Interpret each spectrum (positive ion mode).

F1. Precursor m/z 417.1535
data = [(145.0650, 7, "C10H9O+"), (167.0699, 100, "C9H11O3+"), (168.0742, 4), (173.0594, 29, "C11H9O2+"), (181.0491, 31, "C9H9O4+"), (205.0860, 9, "C12H13O3+"), (233.0802, 22, "C13H13O4+"), (235.0978, 7), (387.1431, 7, "C21H23O7+ loss of CH2O"), (417.1573, 4, "C22H25O8+ (precursor)")]
Interpretation: Ion formula C22H25O8+; adduct and structure open. Likely class: Furanoid lignans. Eluted at 8.0 min.
Ranked candidates for C22H26O9 [M+H-H2O]+: Ciwujiatone, COc1cc(C(=O)C2COC(c3cc(OC)c(O)c(OC)c3)C2CO)cc(OC)c1O 34%; other 66%

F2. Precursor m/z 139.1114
data = [(55.0549, 5, "C4H7+ loss of C5H8O"), (56.9655, 53), (67.0549, 5, "C5H7+ loss of C4H8O"), (68.9976, 5), (69.0341, 7, "C4H5O+ loss of C5H10"), (69.0705, 44, "C5H9+ loss of C4H6O"), (79.0549, 18, "C6H7+ loss of C3H8O"), (81.0705, 22, "C6H9+ loss of C3H6O"), (83.0496, 100, "C5H7O+ loss of C4H8"), (84.9602, 47), (93.0703, 56, "C7H9+ loss of C2H6O"), (95.0496, 6, "C6H7O+ loss of C3H8"), (95.0859, 22, "C7H11+ loss of C2H4O"), (97.0653, 23, "C6H9O+ loss of C3H6"), (98.9615, 5), (111.0442, 5), (111.0807, 5, "C7H11O+ loss of C2H4"), (116.9721, 13), (121.0286, 21), (121.0654, 5), (121.1012, 56, "C9H13+ loss of H2O"), (139.1116, 65, "C9H15O+ (precursor)")]
Interpretation: Ion formula C9H15O+; adduct and structure open. Eluted at 7.5 min.

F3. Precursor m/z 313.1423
data = [(91.0546, 100, "C7H7+"), (92.0581, 4), (136.0755, 15), (149.0230, 45, "C8H5O3+"), (250.0702, 13)]
Interpretation: [M+H]+ of C19H20O4: Benzyl butyl phthalate, CCCCOC(=O)c1ccccc1C(=O)OCc1ccccc1, or an isomer much like it. Eluted at 7.7 min.
Ranked candidates for C19H20O4 [M+H]+: Benzyl butyl phthalate, CCCCOC(=O)c1ccccc1C(=O)OCc1ccccc1 47%; other 53%

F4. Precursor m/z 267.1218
data = [(67.0548, 11, "C5H7+"), (79.0547, 9, "C6H7+"), (81.0702, 32, "C6H9+"), (87.0080, 15, "C3H3O3+"), (91.0546, 10, "C7H7+"), (93.0702, 12, "C7H9+"), (98.9844, 26), (109.0648, 100, "C7H9O+"), (127.0753, 9, "C7H11O2+"), (137.0594, 89, "C8H9O2+"), (143.0853, 9, "C11H11+"), (155.0702, 12, "C8H11O3+"), (159.0801, 13, "C11H11O+"), (161.0955, 14, "C11H13O+"), (165.0549, 10, "C9H9O3+"), (171.0802, 10, "C12H11O+ loss of C2H8O4"), (187.0748, 13, "C12H11O2+ loss of C2H8O3"), (189.0910, 10, "C12H13O2+ loss of C2H6O3"), (207.1009, 63, "C12H15O3+ loss of C2H4O2"), (231.1012, 10, "C14H15O3+ loss of 2 H2O"), (249.1114, 84, "C14H17O4+ loss of H2O"), (250.1147, 9)]
Interpretation: Ion formula C14H19O5+; adduct and structure open. Eluted at 7.7 min.

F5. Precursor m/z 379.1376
data = [(100.1127, 3), (107.0490, 3), (121.0648, 5, "C8H9O+"), (153.0543, 5, "C8H9O3+"), (157.0840, 3), (167.0704, 15, "C9H11O3+"), (179.0696, 62, "C10H11O3+"), (180.0730, 6), (181.0491, 77, "C9H9O4+"), (181.0859, 5, "C10H13O3+"), (193.0854, 5, "C11H13O3+"), (207.0648, 100, "C11H11O4+"), (208.0687, 5), (229.0873, 4), (241.0862, 5, "C15H13O3+"), (243.1015, 10, "C15H15O3+"), (245.1173, 5, "C15H17O3+"), (273.1121, 5, "C16H17O4+"), (301.1068, 5, "C17H17O5+ loss of C2H6O3"), (310.1174, 3), (326.1076, 3), (333.1337, 3)]
Interpretation: Likely formula C19H22O8 ([M+H]+, ion C19H23O8+). Eluted at 7.9 min.
Ranked candidates for C19H22O8 [M+H]+: COc1cc(C(=O)C(CO)c2cc(OC)c(O)c(OC)c2)cc(OC)c1O 18%; COc1cc(C(=O)C(CO)Oc2c(OC)cccc2OC)cc(OC)c1O 7%; other 75%

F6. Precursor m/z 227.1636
data = [(55.0549, 9, "C4H7+"), (81.0703, 14, "C6H9+"), (93.0704, 16, "C7H9+"), (95.0860, 20, "C7H11+"), (99.0444, 8, "C5H7O2+"), (99.0807, 20, "C6H11O+"), (107.0856, 15, "C8H11+"), (109.1012, 100, "C8H13+"), (114.0915, 32), (121.1014, 16, "C9H13+"), (123.0799, 33, "C8H11O+"), (127.1122, 17, "C8H15O+"), (133.1010, 14, "C10H13+ loss of C3H10O3"), (141.0910, 17, "C8H13O2+ loss of C5H10O"), (149.0598, 17), (149.1324, 23, "C11H17+ loss of C2H6O3"), (151.1111, 56, "C10H15O+ loss of C3H8O2"), (163.9400, 24), (167.0699, 16), (173.1322, 16, "C13H17+ loss of 3 H2O"), (191.1429, 19, "C13H19O+ loss of 2 H2O"), (209.1537, 25, "C13H21O2+ loss of H2O")]
Interpretation: Likely formula C13H22O3 ([M+H]+, ion C13H23O3+). Eluted at 7.7 min.

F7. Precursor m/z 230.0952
data = [(60.0815, 34, "C3H10N+"), (127.0324, 100, "C5H7N2S+"), (186.1056, 68, "C8H16N3S+ loss of CO2"), (187.1094, 5), (230.0964, 16, "C9H16N3O2S+ (precursor)")]
Interpretation: Ion formula C9H16N3O2S+; adduct and structure open. Likely class: Carboxylic acids and derivatives. Eluted at 7.9 min.

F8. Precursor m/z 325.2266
data = [(59.0497, 5, "C3H7O+"), (84.0811, 8, "C5H10N+"), (86.0968, 100, "C5H12N+"), (91.0546, 54, "C7H7+"), (130.0649, 5, "C9H8N+"), (149.0230, 15), (163.0390, 5), (181.0498, 6), (183.0918, 5, "C12H11N2+"), (184.1115, 15, "C13H14N+"), (196.1115, 26, "C14H14N+"), (197.1172, 9), (208.1123, 6, "C15H14N+"), (225.1384, 9, "C15H17N2+"), (226.1442, 9), (233.1642, 53, "C14H21N2O+ loss of C7H8"), (236.1061, 12), (237.1102, 6), (255.1002, 7), (256.1067, 11), (296.1763, 6), (325.2261, 11, "C21H29N2O+ (precursor)")]
Interpretation: Ion formula C21H29N2O+; adduct and structure open. Likely class: Carboxylic acids and derivatives. Eluted at 8.0 min.

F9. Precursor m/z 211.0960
data = [(59.0497, 8, "C3H7O+"), (81.0705, 8, "C6H9+"), (87.0446, 8, "C4H7O2+"), (89.0601, 15, "C4H9O2+"), (91.0546, 11, "C7H7+"), (95.0858, 25, "C7H11+"), (105.0338, 58, "C7H5O+"), (105.0700, 8, "C8H9+"), (107.0858, 10, "C8H11+"), (109.1016, 14, "C8H13+"), (121.1010, 8, "C9H13+ loss of C2H2O4"), (123.0442, 92, "C7H7O2+ loss of C4H8O2"), (123.1168, 9, "C9H15+ loss of C2O4"), (129.0179, 12, "C5H5O4+ loss of C6H10"), (133.1009, 10, "C10H13+ loss of CH2O4"), (135.1163, 15), (149.0593, 99, "C9H9O2+ loss of C2H6O2"), (151.0750, 9, "C9H11O2+ loss of C2H4O2"), (165.0543, 100, "C9H9O3+ loss of C2H6O"), (175.1488, 8), (193.0491, 59), (195.1226, 14)]
Interpretation: Likely formula C11H14O4 ([M+H]+, ion C11H15O4+). Eluted at 7.5 min.

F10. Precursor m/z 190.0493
data = [(59.0498, 6), (84.9600, 6), (149.0230, 100, "C8H5O3+ loss of C2H3N"), (150.0270, 5), (162.0545, 34, "C9H8NO2+ loss of CO"), (190.0494, 44, "C10H8NO3+ (precursor)")]
Interpretation: Ion formula C10H8NO3+; adduct and structure open. Eluted at 7.7 min.

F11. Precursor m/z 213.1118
data = [(69.0704, 5, "C5H9+"), (81.0703, 4, "C6H9+"), (84.9602, 14), (89.0600, 5, "C4H9O2+"), (93.0703, 5, "C7H9+"), (97.0648, 4, "C6H9O+"), (107.0493, 34, "C7H7O+"), (107.0861, 8, "C8H11+"), (109.1014, 3), (121.1015, 5, "C9H13+ loss of C2H4O4"), (135.0803, 15, "C9H11O+ loss of C2H6O3"), (135.1166, 3), (139.0022, 4), (163.0749, 31, "C10H11O2+ loss of CH6O2"), (167.0700, 100, "C9H11O3+ loss of C2H6O"), (168.0728, 4), (172.0565, 3), (195.1017, 25, "C11H15O3+ loss of H2O"), (195.1385, 4), (213.1111, 4, "C11H17O4+ (precursor)")]
Interpretation: Likely formula C11H16O4 ([M+H]+, ion C11H17O4+). Eluted at 7.7 min.
Ranked candidates for C11H16O4 [M+H]+: 4-(3-hydroxypropyl)-2,6-dimethoxyphenol, COc1cc(CCCO)cc(OC)c1O 38%; other 62%

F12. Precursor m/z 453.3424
data = [(70.0656, 11, "C4H8N+"), (84.0816, 5, "C5H10N+"), (86.0968, 9, "C5H12N+"), (96.0810, 6, "C6H10N+"), (114.0913, 11, "C6H12NO+"), (120.0807, 11, "C8H10N+"), (183.7964, 6), (201.0474, 5), (209.1644, 42, "C12H21N2O+"), (226.1904, 11, "C12H24N3O+"), (227.1752, 7, "C12H23N2O2+"), (228.1580, 9), (229.1634, 6), (241.1911, 30, "C13H25N2O2+"), (249.1115, 6, "C14H17O4+"), (322.2457, 57), (339.2755, 6, "C18H35N4O2+"), (435.3320, 100, "C24H43N4O3+ loss of H2O"), (436.3363, 25), (453.3410, 69, "C24H45N4O4+ (precursor)")]
Interpretation: Ion formula C24H45N4O4+; adduct and structure open. Eluted at 7.6 min.

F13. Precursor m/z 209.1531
data = [(59.0496, 57, "C3H7O+"), (81.0704, 20, "C6H9+"), (84.9599, 26), (87.0440, 20, "C4H7O2+"), (93.0699, 23, "C7H9+"), (99.0443, 47, "C5H7O2+"), (107.0855, 26, "C8H11+"), (109.1010, 64, "C8H13+"), (121.0647, 50, "C8H9O+ loss of C5H12O"), (121.1011, 22, "C9H13+ loss of C4H8O2"), (123.0804, 100, "C8H11O+ loss of C5H10O"), (129.0182, 23), (133.1011, 47, "C10H13+ loss of C3H8O2"), (149.0229, 25), (149.0594, 58), (149.1323, 23, "C11H17+ loss of C2H4O2"), (151.1115, 77, "C10H15O+ loss of C3H6O"), (167.0703, 21), (173.1325, 50, "C13H17+ loss of 2 H2O"), (179.0699, 46), (191.1431, 22, "C13H19O+ loss of H2O"), (209.1530, 69, "C13H21O2+ (precursor)")]
Interpretation: Likely formula C13H20O2 ([M+H]+, ion C13H21O2+). Eluted at 7.8 min.

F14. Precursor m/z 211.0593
data = [(59.0497, 5, "C3H7O+"), (67.0548, 4), (69.0702, 4), (81.0702, 6, "C6H9+"), (89.0599, 8), (93.0701, 4, "C7H9+"), (95.0858, 8, "C7H11+"), (99.0443, 5, "C5H7O2+"), (105.0339, 30, "C7H5O+"), (109.0652, 5, "C7H9O+"), (109.1013, 14), (123.0440, 100, "C7H7O2+ loss of C3H4O3"), (129.0188, 7, "C5H5O4+ loss of C5H6O"), (133.0638, 4, "C9H9O+ loss of CH2O4"), (133.0859, 4), (149.0596, 67, "C9H9O2+ loss of CH2O3"), (150.0632, 5), (151.0758, 4), (165.0544, 94, "C9H9O3+ loss of CH2O2"), (175.1482, 6), (193.0492, 55, "C10H9O4+ loss of H2O"), (195.1229, 5)]
Interpretation: Likely formula C10H10O5 ([M+H]+, ion C10H11O5+). Eluted at 7.5 min.

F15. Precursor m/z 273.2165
data = [(69.0705, 3), (86.0969, 100, "C5H12N+"), (159.0445, 3), (160.1331, 56, "C8H18NO2+"), (161.1357, 4), (203.0706, 4)]
Interpretation: Likely formula C14H28N2O3 ([M+H]+, ion C14H29N2O3+). Likely class: Carboxylic acids and derivatives. Eluted at 7.6 min.

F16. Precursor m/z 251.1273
data = [(59.0498, 26, "C3H7O+"), (81.0703, 5, "C6H9+"), (86.0970, 4), (98.9843, 10), (101.0602, 5, "C5H9O2+"), (107.0492, 4), (120.0570, 14, "C8H8O+•"), (121.0644, 3), (136.0757, 6), (137.0782, 4), (145.1000, 5), (148.8162, 3), (149.0230, 100, "C8H5O3+"), (150.0269, 4), (169.1012, 11, "C13H13+ loss of CH6O4"), (173.0961, 4), (177.0543, 11, "C10H9O3+ loss of C4H10O"), (187.1114, 6, "C13H15O+ loss of CH2O2 + H2O"), (191.1070, 5, "C12H15O2+ loss of C2H4O2"), (197.0966, 3), (215.1064, 5, "C14H15O2+ loss of 2 H2O"), (240.1417, 4)]
Interpretation: Likely formula C14H18O4 ([M+H]+, ion C14H19O4+). Likely class: Benzene and substituted derivatives. Eluted at 7.5 min.
Ranked candidates for C14H18O4 [M+H]+: Dipropyl phthalate, CCCOC(=O)c1ccccc1C(=O)OCCC 14%; 2-O-butyl 1-O-ethyl benzene-1,2-dicarboxylate, CCCCOC(=O)c1ccccc1C(=O)OCC 7%; Diisopropyl phthalate, CC(C)OC(=O)c1ccccc1C(=O)OC(C)C 4%; other 75%

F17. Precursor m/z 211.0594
data = [(59.0498, 10, "C3H7O+"), (81.0704, 14, "C6H9+"), (89.0601, 28), (91.0546, 40, "C7H7+"), (93.0702, 71, "C7H9+"), (95.0497, 12, "C6H7O+"), (95.0858, 13, "C7H11+"), (105.0337, 50, "C7H5O+"), (109.0654, 13, "C7H9O+"), (109.1014, 33), (119.0492, 14, "C8H7O+ loss of C2H4O4"), (121.0650, 34, "C8H9O+ loss of C2H2O4"), (123.1168, 14), (135.1166, 14), (137.0595, 56, "C8H9O2+ loss of C2H2O3"), (147.0447, 11, "C9H7O2+ loss of CH2O2 + H2O"), (149.0595, 100, "C9H9O2+ loss of CH2O3"), (151.0394, 34, "C8H7O3+ loss of C2H4O2"), (165.0545, 91, "C9H9O3+ loss of CH2O2"), (167.0704, 25, "C9H11O3+ loss of CO2"), (175.1485, 10), (193.0492, 26, "C10H9O4+ loss of H2O")]
Interpretation: Ion formula C10H11O5+; adduct and structure open. Eluted at 7.8 min.

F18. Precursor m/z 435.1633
data = [(107.0491, 12, "C7H7O+"), (145.0645, 4), (147.0435, 7, "C9H7O2+"), (153.0179, 15, "C7H5O4+"), (157.0832, 6), (167.0699, 85, "C9H11O3+"), (173.0594, 3), (181.0489, 100, "C9H9O4+"), (182.0534, 6), (187.0748, 11, "C12H11O2+"), (189.0543, 3), (201.0544, 9, "C12H9O3+"), (205.0856, 8, "C12H13O3+"), (219.1020, 3), (221.0813, 10, "C12H13O4+"), (233.0802, 53, "C13H13O4+"), (234.0835, 6), (263.0907, 3), (273.0747, 93, "C15H13O5+"), (274.0779, 15), (355.1169, 3), (417.1523, 8)]
Interpretation: Likely formula C22H26O9 ([M+H]+, ion C22H27O9+). Likely class: Furanoid lignans. Eluted at 8.0 min.
Ranked candidates for C22H26O9 [M+H]+: Ciwujiatone, COc1cc(C(=O)C2COC(c3cc(OC)c(O)c(OC)c3)C2CO)cc(OC)c1O 43%; other 57%

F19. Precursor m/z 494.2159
data = [(70.0655, 7, "C4H8N+"), (71.0497, 10, "C4H7O+"), (85.0651, 16, "C5H9O+"), (86.0968, 7, "C5H12N+"), (109.1015, 4), (116.0165, 21, "C4H6NOS+"), (133.1012, 23, "C10H13+"), (144.0111, 25, "C5H6NO2S+"), (151.1114, 26, "C10H15O+"), (162.0216, 100, "C5H8NO3S+"), (169.1220, 40, "C10H17O2+"), (227.1099, 10, "C12H19O2S+"), (244.1360, 7, "C12H22NO2S+"), (245.1199, 26, "C12H21O3S+"), (419.1848, 7, "C18H31N2O7S+ loss of C2H5NO2")]
Interpretation: Likely formula C20H35N3O9S ([M+H]+, ion C20H36N3O9S+). Likely class: Carboxylic acids and derivatives. Eluted at 7.5 min.
Ranked candidates for C20H35N3O9S [M+H]+: NC(CCC(=O)NC(CSC(CCCCCCCO)CC(=O)O)C(=O)NCC(=O)O)C(=O)O (in silico) 18%; other 82%

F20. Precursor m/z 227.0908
data = [(55.0549, 8, "C4H7+"), (73.0289, 19, "C3H5O2+"), (81.0704, 9, "C6H9+"), (93.0703, 9, "C7H9+"), (95.0860, 6, "C7H11+"), (109.1014, 6, "C8H13+"), (114.0916, 22), (121.1014, 6, "C9H13+"), (123.0440, 7, "C7H7O2+"), (135.1167, 7), (140.0466, 57, "C7H8O3+•"), (141.0910, 15, "C8H13O2+ loss of C3H2O3"), (149.0597, 6, "C9H9O2+ loss of C2H6O3"), (151.1116, 10), (153.1264, 7), (155.0698, 84, "C8H11O3+ loss of C3H4O2"), (163.1112, 6), (163.9400, 24), (167.0703, 16, "C9H11O3+ loss of C2H4O2"), (181.0490, 100, "C9H9O4+ loss of C2H6O"), (209.0797, 40), (227.0901, 9, "C11H15O5+ (precursor)")]
Interpretation: Likely formula C11H14O5 ([M+H]+, ion C11H15O5+). Likely class: Organooxygen compounds. Eluted at 7.5 min.
Ranked candidates for C11H14O5 [M+H]+: COc1cc(C(=O)CCO)cc(OC)c1O 19%; other 81%

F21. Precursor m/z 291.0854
data = [(86.0969, 3), (95.0497, 4, "C6H7O+"), (123.0441, 58, "C7H7O2+"), (139.0387, 100, "C7H7O3+"), (147.0439, 20, "C9H7O2+"), (165.0549, 16, "C9H9O3+"), (207.0659, 15, "C11H11O4+ loss of C4H4O2"), (275.0556, 3)]
Interpretation: C15H14O6, seen as [M+H]+. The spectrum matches epicatechin, OC1Cc2c(O)cc(O)cc2OC1c1ccc(O)c(O)c1 (MSI level 2). Alternative with the same formula: 3`,4,4`,5,7-Pentahydroxyflavan (Oc1cc(O)c2c(c1)OC(c1ccc(O)c(O)c1)CC2O). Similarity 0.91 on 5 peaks. Eluted at 7.5 min.

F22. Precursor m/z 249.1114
data = [(107.0490, 2, "C7H7O+"), (114.0914, 4), (118.0778, 6, "C9H10+•"), (129.0694, 6, "C10H9+"), (131.0857, 11, "C10H11+"), (136.0755, 11), (143.0852, 4, "C11H11+"), (157.0645, 7, "C11H9O+ loss of C3H8O3"), (159.0801, 31, "C11H11O+ loss of C3H6O3"), (161.0957, 25, "C11H13O+ loss of C3H4O3"), (171.0800, 7, "C12H11O+ loss of C2H6O3"), (175.0747, 4, "C11H11O2+ loss of C3H6O2"), (187.0749, 21, "C12H11O2+ loss of C2H6O2"), (189.0909, 13, "C12H13O2+ loss of C2H4O2"), (199.0744, 2, "C13H11O2+ loss of CH6O2"), (204.0776, 11, "C12H12O3+•"), (207.0650, 10, "C11H11O4+ loss of C3H6"), (216.0781, 4, "C13H12O3+•"), (219.1003, 2), (221.1167, 6, "C13H17O3+ loss of CO"), (231.1009, 14, "C14H15O3+ loss of H2O"), (249.1115, 100, "C14H17O4+ (precursor)")]
Interpretation: Ion formula C14H17O4+; adduct and structure open. Eluted at 7.8 min.

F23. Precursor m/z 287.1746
data = [(69.0705, 43, "C5H9+"), (88.0398, 11, "C3H6NO2+"), (107.0494, 11, "C7H7O+"), (111.1168, 24, "C8H15+"), (119.0854, 20, "C9H11+"), (125.0595, 5, "C7H9O2+"), (130.0653, 11, "C9H8N+"), (132.0807, 14, "C9H10N+"), (135.0803, 6, "C9H11O+"), (144.0805, 22, "C10H10N+"), (156.0804, 21, "C11H10N+"), (158.0960, 28, "C11H12N+"), (184.1118, 13, "C13H14N+"), (184.1703, 11), (188.0704, 19, "C11H10NO2+ loss of C6H13N"), (196.1118, 41, "C14H14N+ loss of C3H9NO2"), (200.0701, 27, "C12H10NO2+ loss of C5H13N"), (200.1431, 100, "C14H18N+ loss of C3H5NO2"), (201.1466, 12), (210.1281, 13, "C15H16N+ loss of C2H7NO2"), (238.1228, 12, "C16H16NO+ loss of CH7NO"), (256.1322, 57, "C16H18NO2+ loss of CH5N")]
Interpretation: Likely formula C17H22N2O2 ([M+H]+, ion C17H23N2O2+). Eluted at 7.9 min.
Ranked candidates for C17H22N2O2 [M+H]+: CNC(Cc1c[nH]c2cccc(CC=C(C)C)c12)C(=O)O 27%; CC(C)=CCC12CC(C(=O)O)N(C)C1Nc1ccccc12 (in silico) 5%; other 68%

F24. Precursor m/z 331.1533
data = [(91.0546, 93, "C7H7+"), (95.9378, 6), (98.9843, 58), (114.0915, 12), (137.0594, 69, "C8H9O2+"), (149.0230, 45, "C8H5O3+"), (149.0584, 20), (151.0748, 84, "C9H11O2+"), (163.0744, 11, "C10H11O2+"), (164.0488, 6), (165.0559, 6), (189.0908, 15, "C12H13O2+"), (195.0797, 9, "C14H11O+"), (223.0753, 9), (227.1066, 41, "C15H15O2+"), (239.0697, 8), (245.1166, 14, "C15H17O3+ loss of C4H6O2"), (253.0846, 13), (253.1212, 26, "C17H17O2+ loss of C2H6O3"), (255.1016, 37, "C16H15O3+ loss of C3H8O2"), (287.1270, 11, "C17H19O4+ loss of C2H4O"), (291.1216, 100, "C16H19O5+ loss of C3H4")]
Interpretation: Likely formula C19H22O5 ([M+H]+, ion C19H23O5+). Eluted at 7.7 min.

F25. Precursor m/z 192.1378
data = [(59.0497, 13, "C3H7O+"), (119.0490, 74, "C8H7O+ loss of C4H11N"), (120.0522, 3), (133.1007, 2), (135.1164, 7, "C10H15+ loss of C2H3NO"), (147.0226, 3), (164.9839, 13), (165.0540, 29), (192.1376, 100, "C12H18NO+ (precursor)")]
Interpretation: Ion formula C12H18NO+; adduct and structure open. Likely class: Benzene and substituted derivatives. Eluted at 7.6 min.

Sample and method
Listed for the study as a whole: Bacteria, Fungi
Mass spectrometer: Q Exactive Plus
Run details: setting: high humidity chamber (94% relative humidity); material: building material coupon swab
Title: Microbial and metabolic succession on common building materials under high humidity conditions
Keywords: metabolomics, built environment
Repository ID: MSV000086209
